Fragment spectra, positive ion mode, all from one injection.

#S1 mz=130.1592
Strong, >30% | 88.112 [C5H14N+ loss of C3H6] 130.159 [C8H20N+ (precursor)]
Medium, 10-30% | 87.004
Weak, <10% | 57.070 [C4H9+ loss of C4H11N] 74.024 74.096 [C4H12N+ loss of C4H8] 77.999 84.044 84.081 113.964
Annotation: The ion is C8H20N+. RT 5.1 min.

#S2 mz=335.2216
Strong, >30% | 55.054 [C4H7+] 79.054 [C6H7+] 83.049 [C5H7O+] 91.054 [C7H7+] 101.060 [C5H9O2+] 111.044 [C6H7O2+] 121.065 [C8H9O+] 129.055 [C6H9O3+] 257.128 285.123
Annotation: The ion is C20H31O4+. RT 5.1 min.

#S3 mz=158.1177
Strong, >30% | 56.050 [C3H6N+] 86.096 [C5H12N+ loss of C3H4O2] 112.112 [C7H14N+ loss of CH2O2]
Medium, 10-30% | 69.070 [C5H9+ loss of C3H7NO2] 102.055 [C4H8NO2+ loss of C4H8] 158.117 [C8H16NO2+ (precursor)]
Weak, <10% | 55.935 70.065 [C4H8N+ loss of C4H8O2] 128.951 130.122 [C7H16NO+ loss of CO]
Annotation: C8H16NO2+; most likely C8H15NO2 as [M+H]+. No structure assigned. RT 5.1 min.
Candidates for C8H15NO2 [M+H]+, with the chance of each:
2-(ethenylamino)-4-methylpentanoic acid, C=CNC(CC(C)C)C(=O)O, p=13%
2-methyl-4-(2-methylpropyl)-1,3-oxazolidin-5-one, CC(C)CC1NC(C)OC1=O, p=4%
something else, p=83%

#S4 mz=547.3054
Strong, >30% | 126.022 [C2H8NO3S+] 387.252 [C24H35O4+] 512.267 [C26H42NO7S+ loss of H2O + NH3]
Medium, 10-30% | 93.070 [C7H9+] 95.085 [C7H11+] 105.070 [C8H9+] 107.085 [C8H11+]
Weak, <10% | 81.070 [C6H9+] 145.101 [C11H13+] 147.117 [C11H15+]
Annotation: Ion formula probably C26H47N2O8S+. Another ion of the same compound would help confirm this. RT 5.1 min.

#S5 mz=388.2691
Strong, >30% | 55.054 [C4H7+] 83.049 [C5H7O+] 101.060 [C5H9O2+] 111.044 [C6H7O2+] 129.055 [C6H9O3+] 181.086 [C10H13O3+] 317.211 [C20H29O3+ loss of H9NO3] 335.221 [C20H31O4+ loss of 2 H2O + NH3] 353.232 [C20H33O5+ loss of H2O + NH3]
Medium, 10-30% | 91.054 [C7H7+]
Annotation: The ion is C20H38NO6+. RT 5.1 min.

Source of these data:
Sample origin: Mus musculus
Instrument: Q Exactive
Study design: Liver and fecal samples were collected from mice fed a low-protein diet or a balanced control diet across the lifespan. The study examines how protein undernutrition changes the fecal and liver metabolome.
Dataset: Undernourished Mouse Metabolomics Protein Restriction
